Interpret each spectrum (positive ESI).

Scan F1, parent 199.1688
ions = [(55.055, 62, "C4H7+"), (57.070, 37, "C4H9+"), (67.054, 14, "C5H7+"), (69.070, 100, "C5H9+"), (71.086, 21, "C5H11+"), (74.097, 49), (81.070, 37, "C6H9+"), (83.086, 100, "C6H11+"), (85.065, 11, "C5H9O+"), (85.101, 13, "C6H13+"), (91.054, 28, "C7H7+"), (93.070, 26, "C7H9+"), (95.085, 25, "C7H11+"), (97.065, 22, "C6H9O+"), (97.101, 70, "C7H13+"), (100.076, 16), (107.085, 45, "C8H11+ loss of C4H12O2"), (109.101, 8, "C8H13+ loss of C4H10O2"), (111.080, 16, "C7H11O+ loss of C5H12O"), (111.117, 10, "C8H15+ loss of C4H8O2"), (117.959, 9), (121.101, 33, "C9H13+ loss of C3H10O2"), (123.117, 9, "C9H15+ loss of C3H8O2"), (125.096, 19, "C8H13O+ loss of C4H10O"), (135.116, 15, "C10H15+ loss of C2H8O2"), (139.111, 14, "C9H15O+ loss of C3H8O"), (163.148, 72, "C12H19+ loss of 2 H2O"), (181.158, 20, "C12H21O+ loss of H2O")]
Assignment: The ion is C12H23O2+. Confidence 1.00. RT = 8.3 min.
Chance of each structure: 5-Dodecanolide, CCCCCCCC1CCCC(=O)O1 as [M+H]+, p=0.30; 3-hydroxylauric acid, CCCCCCCCCC(O)CC(=O)O as [M+H-H2O]+, p=0.03; something else, p=0.67

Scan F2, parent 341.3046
ions = [(57.034, 8, "C3H5O+"), (57.070, 50, "C4H9+"), (69.070, 7, "C5H9+"), (70.024, 4), (71.086, 40, "C5H11+"), (76.926, 4), (81.070, 17, "C6H9+"), (83.085, 6, "C6H11+"), (85.101, 22, "C6H13+"), (95.085, 23, "C7H11+"), (109.101, 9, "C8H13+"), (191.000, 8), (204.087, 5), (219.234, 5), (273.697, 5), (341.305, 100, "C21H41O3+ precursor")]
Assignment: The ion is C21H41O3+. Confidence 1.00. RT = 8.4 min

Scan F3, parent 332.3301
ions = [(53.893, 4), (58.066, 18, "C3H8N+"), (91.054, 53, "C7H7+"), (93.119, 6), (140.058, 4), (240.268, 24, "C16H34N+ loss of C7H8"), (332.330, 100, "C23H42N+ precursor")]
Assignment: Benzyl-dimethyl-tetradecylammonium, CCCCCCCCCCCCCC[N+](C)(C)Cc1ccccc1 or a close isomer (C23H42N, [M]+). Class: Benzene and substituted derivatives. Confidence 0.95. RT = 8.5 min.
Chance of each structure for C23H42N [M]+: Benzyl-dimethyl-tetradecylammonium, CCCCCCCCCCCCCC[N+](C)(C)Cc1ccccc1, p=0.95; something else, p=0.05

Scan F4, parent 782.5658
ions = [(55.055, 2), (57.070, 7, "C4H9+"), (67.055, 4), (69.070, 5, "C5H9+"), (71.073, 2), (71.086, 7, "C5H11+"), (81.070, 7, "C6H9+"), (83.086, 6, "C6H11+"), (85.101, 3), (86.096, 41, "C5H12N+"), (95.085, 9, "C7H11+"), (97.101, 3), (109.101, 5, "C8H13+"), (121.101, 3), (123.116, 2), (135.116, 1), (146.981, 100, "C2H5NaO4P+"), (184.073, 14), (577.516, 4, "C35H70NaO4+"), (599.499, 10, "C37H68NaO4+"), (600.505, 2), (723.496, 2), (782.563, 2, "C42H82NNaO8P+ precursor")]
Assignment: [M+Na]+ of PC 34:1, C42H82NO8P. Confidence 0.93. RT = 8.5 min

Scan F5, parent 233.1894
ions = [(55.895, 2), (57.070, 2, "C4H9+"), (217.158, 10, "C15H21O+ loss of CH4"), (233.189, 100, "C16H25O+ precursor")]
Assignment: The ion is C16H25O+. Confidence 0.94. RT = 8.5 min

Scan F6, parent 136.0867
ions = [(69.074, 2), (70.942, 5), (81.070, 4, "C6H9+ loss of CHN3"), (91.025, 3), (91.054, 3), (94.064, 4, "C6H8N+ loss of CH2N2"), (94.900, 4), (95.060, 13, "C5H7N2+ loss of C2H3N"), (96.068, 10), (109.076, 53, "C6H9N2+ loss of HCN"), (110.060, 3), (111.968, 3), (119.060, 4, "C7H7N2+ loss of NH3"), (136.086, 100, "C7H10N3+ precursor")]
Assignment: The ion is C7H10N3+. Confidence 1.00. RT = 8.6 min

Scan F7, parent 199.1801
ions = [(50.962, 3), (57.985, 3), (74.097, 100, "C4H12N+"), (83.085, 6, "C6H11+"), (91.054, 15, "C7H7+"), (100.075, 34, "C5H10NO+ loss of C6H13N"), (105.866, 4), (117.959, 19), (154.912, 5), (158.154, 8, "C9H20NO+ loss of C2H3N"), (168.870, 5), (199.180, 34, "C11H23N2O+ precursor")]
Assignment: C11H23N2O+; most likely C11H22N2O as [M+H]+. No structure assigned. Class: Organic carbonic acids and derivatives. Confidence 0.93. RT = 8.6 min.
Chance of each structure for C11H22N2O [M+H]+: 3-cyclohexyl-1,1-diethylurea, CCN(CC)C(=O)NC1CCCCC1, p=0.38; something else, p=0.62

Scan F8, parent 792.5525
ions = [(55.055, 25, "C4H7+"), (57.070, 90, "C4H9+"), (67.054, 73, "C5H7+"), (69.070, 30, "C5H9+"), (71.086, 80, "C5H11+"), (79.054, 64, "C6H7+"), (81.070, 77, "C6H9+"), (83.086, 32, "C6H11+"), (85.101, 52, "C6H13+"), (91.054, 74, "C7H7+"), (93.070, 62, "C7H9+"), (95.085, 98, "C7H11+"), (97.101, 30, "C7H13+"), (105.070, 51, "C8H9+"), (107.085, 21, "C8H11+"), (109.101, 41, "C8H13+"), (117.070, 38, "C9H9+"), (119.085, 39, "C9H11+"), (129.069, 20, "C10H9+"), (131.085, 53, "C10H11+"), (133.101, 25, "C10H13+"), (143.085, 22, "C11H11+"), (145.101, 21, "C11H13+"), (159.117, 19, "C12H15+"), (184.073, 21, "C5H15NO4P+"), (341.304, 22, "C21H41O3+"), (651.533, 100, "C43H71O4+"), (652.537, 20)]
Assignment: The ion is C45H79NO8P+. Class: Glycerophospholipids. Confidence 0.99. RT = 8.7 min

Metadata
Sample origin: Mus musculus
Instrument: Q Exactive
Preparation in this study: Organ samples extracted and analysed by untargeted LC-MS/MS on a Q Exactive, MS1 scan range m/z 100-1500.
Run details: sex: female
Project: ABX 3D Mouse Plates 22-28
